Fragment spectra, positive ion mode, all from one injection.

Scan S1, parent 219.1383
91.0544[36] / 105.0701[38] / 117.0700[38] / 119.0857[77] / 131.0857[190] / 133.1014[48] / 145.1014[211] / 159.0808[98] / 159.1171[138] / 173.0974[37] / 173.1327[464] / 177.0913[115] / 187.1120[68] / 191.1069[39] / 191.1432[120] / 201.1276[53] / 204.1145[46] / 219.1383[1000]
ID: The ion is C14H19O2+. Estimated probability 1.00. Observed at 9.5 min.
Annotated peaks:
91.0544: C7H7+
105.0701: C8H9+
117.0700: C9H9+
119.0857: C9H11+
131.0857: C10H11+ loss of C4H8O2
133.1014: C10H13+ loss of C4H6O2
145.1014: C11H13+ loss of C3H6O2
159.0808: C11H11O+ loss of C3H8O
159.1171: C12H15+ loss of C2H4O2
173.1327: C13H17+ loss of CH2O2
177.0913: C11H13O2+ loss of C3H6
187.1120: C13H15O+ loss of CH4O
191.1069: C12H15O2+ loss of C2H4
191.1432: C13H19O+ loss of CO
201.1276: C14H17O+ loss of H2O
219.1383: C14H19O2+ (precursor)

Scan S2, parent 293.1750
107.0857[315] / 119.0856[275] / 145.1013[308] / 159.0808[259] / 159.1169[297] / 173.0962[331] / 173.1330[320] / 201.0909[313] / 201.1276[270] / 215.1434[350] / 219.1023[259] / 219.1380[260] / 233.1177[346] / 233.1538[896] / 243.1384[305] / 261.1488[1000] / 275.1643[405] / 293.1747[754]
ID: The ion is C17H25O4+. Estimated probability 1.00. Observed at 9.4 min.
Annotated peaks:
107.0857: C8H11+
119.0856: C9H11+
145.1013: C11H13+
159.0808: C11H11O+
159.1169: C12H15+
173.0962: C12H13O+
173.1330: C13H17+
201.1276: C14H17O+ loss of C3H8O3
215.1434: C15H19O+ loss of C2H6O3
219.1023: C13H15O3+ loss of C4H10O
219.1380: C14H19O2+ loss of C3H6O2
233.1177: C14H17O3+ loss of C3H8O
233.1538: C15H21O2+ loss of C2H4O2
243.1384: C16H19O2+ loss of CH6O2
261.1488: C16H21O3+ loss of CH4O
275.1643: C17H23O3+ loss of H2O
293.1747: C17H25O4+ (precursor)

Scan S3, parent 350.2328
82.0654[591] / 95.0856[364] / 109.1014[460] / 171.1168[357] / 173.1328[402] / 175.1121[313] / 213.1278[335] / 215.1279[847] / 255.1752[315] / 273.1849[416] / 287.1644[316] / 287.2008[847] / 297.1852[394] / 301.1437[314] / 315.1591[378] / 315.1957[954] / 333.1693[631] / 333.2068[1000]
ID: The ion is C20H32NO4+. Estimated probability 1.00. Observed at 9.3 min.
Annotated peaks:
95.0856: C7H11+
109.1014: C8H13+
171.1168: C13H15+
173.1328: C13H17+
175.1121: C12H15O+
215.1279: C11H19O4+
255.1752: C18H23O+ loss of C2H9NO3
273.1849: C18H25O2+ loss of C2H7NO2
287.1644: C18H23O3+ loss of C2H9NO
287.2008: C19H27O2+ loss of CH5NO2
297.1852: C20H25O2+ loss of 2 H2O + NH3
315.1957: C20H27O3+ loss of H2O + NH3
333.2068: C20H29O4+ loss of NH3

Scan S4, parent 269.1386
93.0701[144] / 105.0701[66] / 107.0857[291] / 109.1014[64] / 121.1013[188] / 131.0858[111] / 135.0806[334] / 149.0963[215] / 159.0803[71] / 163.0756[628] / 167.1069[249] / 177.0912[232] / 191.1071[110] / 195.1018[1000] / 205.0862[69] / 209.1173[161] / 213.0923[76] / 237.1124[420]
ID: C14H21O5+; most likely C14H20O5 as [M+H]+. No structure assigned. Estimated probability 0.96. Observed at 9.0 min.
Annotated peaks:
93.0701: C7H9+
105.0701: C8H9+
107.0857: C8H11+
109.1014: C8H13+
121.1013: C9H13+
131.0858: C10H11+
135.0806: C9H11O+
149.0963: C10H13O+
159.0803: C11H11O+
163.0756: C10H11O2+
167.1069: C10H15O2+
177.0912: C11H13O2+ loss of C3H8O3
191.1071: C12H15O2+ loss of C2H6O3
195.1018: C11H15O3+ loss of C3H6O2
205.0862: C12H13O3+ loss of C2H8O2
209.1173: C12H17O3+ loss of C2H4O2
237.1124: C13H17O4+ loss of CH4O

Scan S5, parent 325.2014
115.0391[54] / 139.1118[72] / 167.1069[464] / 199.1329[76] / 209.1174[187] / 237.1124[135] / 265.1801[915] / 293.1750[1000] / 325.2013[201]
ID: C18H29O5+; most likely C18H28O5 as [M+H]+. No structure assigned. Estimated probability 0.93. Observed at 9.5 min.
Annotated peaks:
115.0391: C5H7O3+
139.1118: C9H15O+
167.1069: C10H15O2+
199.1329: C11H19O3+
209.1174: C12H17O3+
237.1124: C13H17O4+ loss of C5H12O
265.1801: C16H25O3+ loss of C2H4O2
293.1750: C17H25O4+ loss of CH4O
325.2013: C18H29O5+ (precursor)

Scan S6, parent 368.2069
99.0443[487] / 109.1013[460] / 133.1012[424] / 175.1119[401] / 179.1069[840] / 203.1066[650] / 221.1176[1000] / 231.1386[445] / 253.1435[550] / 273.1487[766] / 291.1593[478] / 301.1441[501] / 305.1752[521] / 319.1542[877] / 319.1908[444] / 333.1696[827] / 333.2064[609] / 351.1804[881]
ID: The ion is C19H30NO6+. Estimated probability 0.99. Observed at 9.0 min.
Annotated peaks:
99.0443: C5H7O2+
109.1013: C8H13+
133.1012: C10H13+
175.1119: C12H15O+
179.1069: C11H15O2+
203.1066: C13H15O2+
221.1176: C13H17O3+
231.1386: C15H19O2+
253.1435: C14H21O4+
273.1487: C17H21O3+ loss of C2H9NO3
291.1593: C17H23O4+ loss of C2H7NO2
301.1441: C18H21O4+ loss of CH9NO2
305.1752: C18H25O4+ loss of CH5NO2
319.1542: C18H23O5+ loss of CH7NO
333.1696: C19H25O5+ loss of H2O + NH3
351.1804: C19H27O6+ loss of NH3

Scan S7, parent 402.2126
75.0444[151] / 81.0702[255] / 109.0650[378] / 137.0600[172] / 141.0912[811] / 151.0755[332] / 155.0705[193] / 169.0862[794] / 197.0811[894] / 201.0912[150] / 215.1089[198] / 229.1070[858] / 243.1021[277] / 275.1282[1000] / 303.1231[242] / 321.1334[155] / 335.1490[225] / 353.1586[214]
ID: C19H32NO8+; most likely C19H28O8 as [M+NH4]+. No structure assigned. Estimated probability 0.97. Observed at 9.1 min.
Annotated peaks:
75.0444: C3H7O2+
81.0702: C6H9+
109.0650: C7H9O+
137.0600: C8H9O2+
141.0912: C8H13O2+
151.0755: C9H11O2+
155.0705: C8H11O3+
169.0862: C9H13O3+
197.0811: C10H13O4+
201.0912: C13H13O2+
229.1070: C11H17O5+
275.1282: C16H19O4+
303.1231: C17H19O5+ loss of C2H13NO3
321.1334: C17H21O6+ loss of C2H11NO2
335.1490: C18H23O6+ loss of CH9NO2

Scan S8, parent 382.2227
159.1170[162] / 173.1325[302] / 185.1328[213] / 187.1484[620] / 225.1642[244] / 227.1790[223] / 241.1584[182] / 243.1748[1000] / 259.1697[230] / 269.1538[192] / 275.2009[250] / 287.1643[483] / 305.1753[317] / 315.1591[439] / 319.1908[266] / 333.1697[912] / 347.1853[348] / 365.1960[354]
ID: C20H32NO6+; most likely C20H28O6 as [M+NH4]+. No structure assigned. Estimated probability 0.99. Observed at 9.1 min.
Annotated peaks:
159.1170: C12H15+
173.1325: C13H17+
185.1328: C14H17+
187.1484: C14H19+
225.1642: C17H21+
227.1790: C17H23+
241.1584: C17H21O+
243.1748: C17H23O+
259.1697: C17H23O2+
269.1538: C18H21O2+
275.2009: C18H27O2+
287.1643: C18H23O3+ loss of C2H9NO3
305.1753: C18H25O4+ loss of C2H7NO2
315.1591: C19H23O4+ loss of CH9NO2
319.1908: C19H27O4+ loss of CH5NO2
333.1697: C19H25O5+ loss of CH7NO
347.1853: C20H27O5+ loss of H2O + NH3
365.1960: C20H29O6+ loss of NH3

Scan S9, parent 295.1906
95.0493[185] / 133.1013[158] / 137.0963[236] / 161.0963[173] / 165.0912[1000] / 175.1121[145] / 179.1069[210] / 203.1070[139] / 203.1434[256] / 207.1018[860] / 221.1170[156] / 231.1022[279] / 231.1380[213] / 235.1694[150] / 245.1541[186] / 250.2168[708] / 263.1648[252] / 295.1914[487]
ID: The ion is C17H27O4+. Estimated probability 1.00. Observed at 9.4 min.
Annotated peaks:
95.0493: C6H7O+
133.1013: C10H13+
137.0963: C9H13O+
161.0963: C11H13O+
165.0912: C10H13O2+
175.1121: C12H15O+
179.1069: C11H15O2+
203.1434: C14H19O+ loss of C3H8O3
207.1018: C12H15O3+ loss of C5H12O
221.1170: C13H17O3+ loss of C4H10O
231.1380: C15H19O2+ loss of C2H8O2
235.1694: C15H23O2+ loss of C2H4O2
245.1541: C16H21O2+ loss of CH6O2
263.1648: C16H23O3+ loss of CH4O
295.1914: C17H27O4+ (precursor)

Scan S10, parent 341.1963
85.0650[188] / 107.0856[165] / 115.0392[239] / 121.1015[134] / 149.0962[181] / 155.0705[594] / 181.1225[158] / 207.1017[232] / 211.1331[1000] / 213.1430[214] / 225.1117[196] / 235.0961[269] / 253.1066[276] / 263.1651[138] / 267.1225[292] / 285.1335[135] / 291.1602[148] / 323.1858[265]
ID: The ion is C18H29O6+. Estimated probability 0.97. Observed at 9.3 min.
Annotated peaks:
85.0650: C5H9O+
107.0856: C8H11+
115.0392: C5H7O3+
121.1015: C9H13+
149.0962: C10H13O+
155.0705: C8H11O3+
181.1225: C11H17O2+
207.1017: C12H15O3+
211.1331: C12H19O3+
225.1117: C12H17O4+
253.1066: C13H17O5+ loss of C5H12O
263.1651: C16H23O3+ loss of C2H6O3
267.1225: C14H19O5+ loss of C4H10O
285.1335: C14H21O6+ loss of C4H8
291.1602: C17H23O4+ loss of CH6O2
323.1858: C18H27O5+ loss of H2O

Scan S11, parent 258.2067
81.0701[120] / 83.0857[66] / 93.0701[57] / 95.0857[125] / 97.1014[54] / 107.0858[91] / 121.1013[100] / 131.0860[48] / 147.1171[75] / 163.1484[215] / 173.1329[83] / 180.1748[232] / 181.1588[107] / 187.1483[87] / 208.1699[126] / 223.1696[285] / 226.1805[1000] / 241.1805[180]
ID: The ion is C14H28NO3+. Estimated probability 1.00. Observed at 9.0 min.
Annotated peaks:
81.0701: C6H9+
83.0857: C6H11+
93.0701: C7H9+
95.0857: C7H11+
97.1014: C7H13+
107.0858: C8H11+
121.1013: C9H13+
131.0860: C10H11+
147.1171: C11H15+
163.1484: C12H19+ loss of C2H9NO3
173.1329: C13H17+ loss of CH11NO3
180.1748: C12H22N+ loss of C2H6O3
181.1588: C12H21O+ loss of C2H7NO2
187.1483: C14H19+ loss of H9NO3
208.1699: C13H22NO+ loss of CH6O2
223.1696: C14H23O2+ loss of H2O + NH3
226.1805: C13H24NO2+ loss of CH4O
241.1805: C14H25O3+ loss of NH3

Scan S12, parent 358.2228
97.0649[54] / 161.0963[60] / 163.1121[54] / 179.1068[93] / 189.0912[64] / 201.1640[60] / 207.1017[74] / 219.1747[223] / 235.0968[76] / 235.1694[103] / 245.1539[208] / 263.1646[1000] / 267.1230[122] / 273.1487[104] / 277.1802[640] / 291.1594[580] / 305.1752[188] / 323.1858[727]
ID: C18H32NO6+; most likely C18H28O6 as [M+NH4]+. No structure assigned. Estimated probability 1.00. Observed at 9.4 min.
Annotated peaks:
97.0649: C6H9O+
161.0963: C11H13O+
163.1121: C11H15O+
179.1068: C11H15O2+
189.0912: C12H13O2+
201.1640: C15H21+
219.1747: C15H23O+
235.1694: C15H23O2+
245.1539: C16H21O2+
263.1646: C16H23O3+ loss of C2H9NO3
273.1487: C17H21O3+ loss of CH11NO3
277.1802: C17H25O3+ loss of CH7NO3
291.1594: C17H23O4+ loss of CH9NO2
305.1752: C18H25O4+ loss of 2 H2O + NH3
323.1858: C18H27O5+ loss of H2O + NH3

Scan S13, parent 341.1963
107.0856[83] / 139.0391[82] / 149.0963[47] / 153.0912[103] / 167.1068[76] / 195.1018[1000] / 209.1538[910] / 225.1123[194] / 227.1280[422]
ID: The ion is C18H29O6+. Estimated probability 0.99. Observed at 9.5 min.
Annotated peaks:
107.0856: C8H11+
139.0391: C7H7O3+
149.0963: C10H13O+
153.0912: C9H13O2+
167.1068: C10H15O2+
195.1018: C11H15O3+
209.1538: C13H21O2+
225.1123: C12H17O4+
227.1280: C12H19O4+

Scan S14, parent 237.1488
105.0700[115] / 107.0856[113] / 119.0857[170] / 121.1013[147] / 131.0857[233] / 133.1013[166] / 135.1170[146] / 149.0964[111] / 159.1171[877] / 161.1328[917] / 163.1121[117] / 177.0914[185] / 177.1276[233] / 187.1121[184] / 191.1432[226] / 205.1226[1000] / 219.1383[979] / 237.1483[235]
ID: C14H21O3+; most likely C14H20O3 as [M+H]+. No structure assigned. Estimated probability 0.90. Observed at 9.5 min.
Annotated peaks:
105.0700: C8H9+
107.0856: C8H11+
119.0857: C9H11+
121.1013: C9H13+
131.0857: C10H11+
133.1013: C10H13+
135.1170: C10H15+
149.0964: C10H13O+ loss of C4H8O2
159.1171: C12H15+ loss of C2H6O3
161.1328: C12H17+ loss of C2H4O3
163.1121: C11H15O+ loss of C3H6O2
177.0914: C11H13O2+ loss of C3H8O
177.1276: C12H17O+ loss of C2H4O2
187.1121: C13H15O+ loss of CH6O2
191.1432: C13H19O+ loss of CH2O2
205.1226: C13H17O2+ loss of CH4O
219.1383: C14H19O2+ loss of H2O
237.1483: C14H21O3+ (precursor)

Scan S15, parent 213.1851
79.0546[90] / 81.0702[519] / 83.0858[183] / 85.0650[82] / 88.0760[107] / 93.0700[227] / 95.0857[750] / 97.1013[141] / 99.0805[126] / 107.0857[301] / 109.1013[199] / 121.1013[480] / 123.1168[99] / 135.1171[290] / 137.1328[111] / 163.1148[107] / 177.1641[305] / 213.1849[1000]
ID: C13H25O2+; most likely C13H24O2 as [M+H]+. No structure assigned. Estimated probability 0.90. Observed at 9.5 min.
Annotated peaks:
79.0546: C6H7+
81.0702: C6H9+
83.0858: C6H11+
85.0650: C5H9O+
93.0700: C7H9+
95.0857: C7H11+
97.1013: C7H13+
99.0805: C6H11O+
107.0857: C8H11+
109.1013: C8H13+
123.1168: C9H15+ loss of C4H10O2
135.1171: C10H15+ loss of C3H10O2
137.1328: C10H17+ loss of C3H8O2
177.1641: C13H21+ loss of 2 H2O
213.1849: C13H25O2+ (precursor)

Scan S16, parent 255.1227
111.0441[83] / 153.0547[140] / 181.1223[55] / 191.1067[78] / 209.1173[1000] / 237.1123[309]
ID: The ion is C13H19O5+. Estimated probability 1.00. Observed at 9.1 min.
Annotated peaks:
111.0441: C6H7O2+
153.0547: C8H9O3+
181.1223: C11H17O2+ loss of C2H2O3
191.1067: C12H15O2+ loss of CH2O2 + H2O
209.1173: C12H17O3+ loss of CH2O2
237.1123: C13H17O4+ loss of H2O

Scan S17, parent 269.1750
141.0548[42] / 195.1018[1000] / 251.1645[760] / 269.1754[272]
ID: C15H25O4+; most likely C15H24O4 as [M+H]+. No structure assigned. Estimated probability 0.98. Observed at 9.3 min.
Annotated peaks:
141.0548: C7H9O3+
195.1018: C11H15O3+ loss of C4H10O
251.1645: C15H23O3+ loss of H2O
269.1754: C15H25O4+ (precursor)

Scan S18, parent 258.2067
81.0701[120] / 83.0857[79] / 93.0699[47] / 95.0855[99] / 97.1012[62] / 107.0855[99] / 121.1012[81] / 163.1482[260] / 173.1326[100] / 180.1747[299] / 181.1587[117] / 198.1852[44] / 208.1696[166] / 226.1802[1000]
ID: The ion is C14H28NO3+. Likely class: Fatty Acyls. Estimated probability 1.00. Observed at 8.9 min.
Annotated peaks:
81.0701: C6H9+
83.0857: C6H11+
93.0699: C7H9+
95.0855: C7H11+
97.1012: C7H13+
107.0855: C8H11+
121.1012: C9H13+
163.1482: C12H19+ loss of C2H9NO3
173.1326: C13H17+ loss of CH11NO3
180.1747: C12H22N+ loss of C2H6O3
181.1587: C12H21O+ loss of C2H7NO2
198.1852: C12H24NO+ loss of C2H4O2
208.1696: C13H22NO+ loss of CH6O2
226.1802: C13H24NO2+ loss of CH4O

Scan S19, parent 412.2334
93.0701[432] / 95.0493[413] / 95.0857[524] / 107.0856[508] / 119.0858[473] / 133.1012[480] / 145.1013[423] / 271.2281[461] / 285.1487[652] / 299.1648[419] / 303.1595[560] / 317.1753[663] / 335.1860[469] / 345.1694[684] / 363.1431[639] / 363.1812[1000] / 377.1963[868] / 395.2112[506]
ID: C21H34NO7+; most likely C21H30O7 as [M+NH4]+. No structure assigned. Estimated probability 0.96. Observed at 8.9 min.
Annotated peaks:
93.0701: C7H9+
95.0493: C6H7O+
95.0857: C7H11+
107.0856: C8H11+
119.0858: C9H11+
133.1012: C10H13+
145.1013: C11H13+
285.1487: C18H21O3+
299.1648: C19H23O3+
303.1595: C18H23O4+
317.1753: C19H25O4+ loss of C2H9NO3
335.1860: C19H27O5+ loss of C2H7NO2
345.1694: C20H25O5+ loss of CH9NO2
363.1812: C20H27O6+ loss of CH7NO
377.1963: C21H29O6+ loss of H2O + NH3

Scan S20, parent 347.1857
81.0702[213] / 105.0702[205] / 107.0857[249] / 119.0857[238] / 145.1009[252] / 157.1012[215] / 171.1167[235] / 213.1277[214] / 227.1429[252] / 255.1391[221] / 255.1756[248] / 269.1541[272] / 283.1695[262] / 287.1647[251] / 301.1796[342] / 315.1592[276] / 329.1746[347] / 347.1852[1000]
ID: The ion is C20H27O5+. Estimated probability 1.00. Observed at 9.0 min.
Annotated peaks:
81.0702: C6H9+
105.0702: C8H9+
107.0857: C8H11+
119.0857: C9H11+
145.1009: C11H13+
157.1012: C12H13+
171.1167: C13H15+
213.1277: C15H17O+
227.1429: C16H19O+
255.1391: C17H19O2+ loss of C3H8O3
255.1756: C18H23O+ loss of C2H4O4
269.1541: C18H21O2+ loss of C2H6O3
283.1695: C19H23O2+ loss of CH2O2 + H2O
287.1647: C18H23O3+ loss of C2H4O2
301.1796: C19H25O3+ loss of CH2O2
315.1592: C19H23O4+ loss of CH4O
329.1746: C20H25O4+ loss of H2O
347.1852: C20H27O5+ (precursor)

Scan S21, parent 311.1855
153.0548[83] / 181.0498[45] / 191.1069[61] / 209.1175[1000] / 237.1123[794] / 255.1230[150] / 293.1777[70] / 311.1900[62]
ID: Best ion formula, uncertain: C17H27O5+. Estimated probability 0.83. Observed at 9.3 min.
Annotated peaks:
153.0548: C8H9O3+
181.0498: C9H9O4+
191.1069: C12H15O2+
209.1175: C12H17O3+
237.1123: C13H17O4+ loss of C4H10O
255.1230: C13H19O5+ loss of C4H8

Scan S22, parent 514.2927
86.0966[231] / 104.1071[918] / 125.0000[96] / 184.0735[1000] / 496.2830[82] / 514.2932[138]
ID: LPC 18:5, C26H44NO7P, [M+H]+; lysophosphatidylcholine by its class-specific fragments. Observed at 9.2 min.
Annotated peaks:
86.0966: C5H12N+
104.1071: C5H14NO+
125.0000: C2H6O4P+
184.0735: C5H15NO4P+
496.2830: C26H43NO6P+ loss of H2O
514.2932: C26H45NO7P+ (precursor)

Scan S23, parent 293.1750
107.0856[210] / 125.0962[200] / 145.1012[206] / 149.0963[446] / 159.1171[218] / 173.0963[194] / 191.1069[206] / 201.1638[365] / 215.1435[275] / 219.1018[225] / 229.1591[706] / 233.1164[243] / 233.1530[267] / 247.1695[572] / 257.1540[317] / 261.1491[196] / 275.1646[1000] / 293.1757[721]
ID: The ion is C17H25O4+. Estimated probability 1.00. Observed at 9.0 min.
Annotated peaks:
107.0856: C8H11+
125.0962: C8H13O+
145.1012: C11H13+
149.0963: C10H13O+
159.1171: C12H15+
173.0963: C12H13O+
191.1069: C12H15O2+
201.1638: C15H21+ loss of C2H4O4
215.1435: C15H19O+ loss of C2H6O3
219.1018: C13H15O3+ loss of C4H10O
229.1591: C16H21O+ loss of CH2O2 + H2O
233.1530: C15H21O2+ loss of C2H4O2
247.1695: C16H23O2+ loss of CH2O2
257.1540: C17H21O2+ loss of 2 H2O
261.1491: C16H21O3+ loss of CH4O
275.1646: C17H23O3+ loss of H2O
293.1757: C17H25O4+ (precursor)

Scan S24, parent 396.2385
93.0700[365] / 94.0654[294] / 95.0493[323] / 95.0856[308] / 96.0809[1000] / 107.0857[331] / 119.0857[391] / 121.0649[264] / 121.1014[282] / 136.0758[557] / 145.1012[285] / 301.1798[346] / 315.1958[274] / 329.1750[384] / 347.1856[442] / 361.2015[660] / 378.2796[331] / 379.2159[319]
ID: The ion is C21H34NO6+. Estimated probability 1.00. Observed at 9.0 min.
Annotated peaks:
93.0700: C7H9+
95.0493: C6H7O+
95.0856: C7H11+
107.0857: C8H11+
119.0857: C9H11+
121.0649: C8H9O+
121.1014: C9H13+
145.1012: C11H13+
301.1798: C19H25O3+ loss of C2H9NO3
315.1958: C20H27O3+ loss of CH7NO3
329.1750: C20H25O4+ loss of CH9NO2
347.1856: C20H27O5+ loss of CH7NO
361.2015: C21H29O5+ loss of H2O + NH3

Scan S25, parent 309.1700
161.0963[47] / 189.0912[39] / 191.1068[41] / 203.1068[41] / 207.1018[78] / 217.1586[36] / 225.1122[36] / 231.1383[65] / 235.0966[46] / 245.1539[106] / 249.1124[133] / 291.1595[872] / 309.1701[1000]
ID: C17H25O5+; most likely C17H24O5 as [M+H]+. No structure assigned. Estimated probability 0.99. Observed at 9.0 min.
Annotated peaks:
161.0963: C11H13O+
189.0912: C12H13O2+
191.1068: C12H15O2+
203.1068: C13H15O2+
207.1018: C12H15O3+
217.1586: C15H21O+ loss of C2H4O4
225.1122: C12H17O4+ loss of C5H8O
231.1383: C15H19O2+ loss of C2H6O3
235.0966: C13H15O4+ loss of C4H10O
245.1539: C16H21O2+ loss of CH2O2 + H2O
249.1124: C14H17O4+ loss of C3H8O
291.1595: C17H23O4+ loss of H2O
309.1701: C17H25O5+ (precursor)

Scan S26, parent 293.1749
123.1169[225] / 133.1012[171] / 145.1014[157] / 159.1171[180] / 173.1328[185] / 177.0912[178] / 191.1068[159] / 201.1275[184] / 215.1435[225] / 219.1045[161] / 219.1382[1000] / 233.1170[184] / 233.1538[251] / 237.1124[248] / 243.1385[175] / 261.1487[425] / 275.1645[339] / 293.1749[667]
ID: The ion is C17H25O4+. Estimated probability 1.00. Observed at 9.3 min.
Annotated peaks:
123.1169: C9H15+
133.1012: C10H13+
145.1014: C11H13+
159.1171: C12H15+
173.1328: C13H17+
177.0912: C11H13O2+
191.1068: C12H15O2+
201.1275: C14H17O+ loss of C3H8O3
215.1435: C15H19O+ loss of C2H6O3
219.1382: C14H19O2+ loss of C3H6O2
233.1170: C14H17O3+ loss of C3H8O
233.1538: C15H21O2+ loss of C2H4O2
237.1124: C13H17O4+ loss of C4H8
243.1385: C16H19O2+ loss of CH6O2
261.1487: C16H21O3+ loss of CH4O
275.1645: C17H23O3+ loss of H2O
293.1749: C17H25O4+ (precursor)

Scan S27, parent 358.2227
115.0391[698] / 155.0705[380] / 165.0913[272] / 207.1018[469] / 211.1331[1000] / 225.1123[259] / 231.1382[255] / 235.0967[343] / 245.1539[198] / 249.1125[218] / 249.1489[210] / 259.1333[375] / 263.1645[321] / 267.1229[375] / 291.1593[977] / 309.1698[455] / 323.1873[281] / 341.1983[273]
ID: C18H32NO6+; most likely C18H28O6 as [M+NH4]+. No structure assigned. Estimated probability 0.99. Observed at 9.3 min.
Annotated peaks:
115.0391: C5H7O3+
155.0705: C8H11O3+
165.0913: C10H13O2+
211.1331: C12H19O3+
225.1123: C12H17O4+
231.1382: C15H19O2+
245.1539: C16H21O2+
249.1489: C15H21O3+
259.1333: C16H19O3+ loss of C2H13NO3
263.1645: C16H23O3+ loss of C2H9NO3
291.1593: C17H23O4+ loss of CH9NO2
309.1698: C17H25O5+ loss of CH7NO

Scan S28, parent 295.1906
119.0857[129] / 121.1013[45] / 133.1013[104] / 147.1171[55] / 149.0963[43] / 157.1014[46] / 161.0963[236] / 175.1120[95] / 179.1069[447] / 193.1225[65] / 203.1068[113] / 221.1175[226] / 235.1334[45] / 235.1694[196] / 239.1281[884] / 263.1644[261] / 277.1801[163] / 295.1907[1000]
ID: The ion is C17H27O4+. Estimated probability 1.00. Observed at 8.9 min.
Annotated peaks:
119.0857: C9H11+
121.1013: C9H13+
133.1013: C10H13+
147.1171: C11H15+
149.0963: C10H13O+
157.1014: C12H13+
161.0963: C11H13O+
175.1120: C12H15O+
179.1069: C11H15O2+
193.1225: C12H17O2+
221.1175: C13H17O3+ loss of C4H10O
235.1334: C14H19O3+ loss of C3H8O
235.1694: C15H23O2+ loss of C2H4O2
239.1281: C13H19O4+ loss of C4H8
263.1644: C16H23O3+ loss of CH4O
277.1801: C17H25O3+ loss of H2O
295.1907: C17H27O4+ (precursor)

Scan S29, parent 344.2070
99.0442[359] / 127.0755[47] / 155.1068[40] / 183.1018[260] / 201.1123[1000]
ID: The ion is C17H30NO6+. Estimated probability 0.95. Observed at 9.3 min.
Annotated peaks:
99.0442: C5H7O2+
127.0755: C7H11O2+
155.1068: C9H15O2+
183.1018: C10H15O3+
201.1123: C10H17O4+

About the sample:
Source given for the study: Ocean Environmental Samples
Acquired on: Q Exactive
Method: Q Exactive LC-MS
Project: 220420 PlumesBlooms EnvMetabOrbi
MassIVE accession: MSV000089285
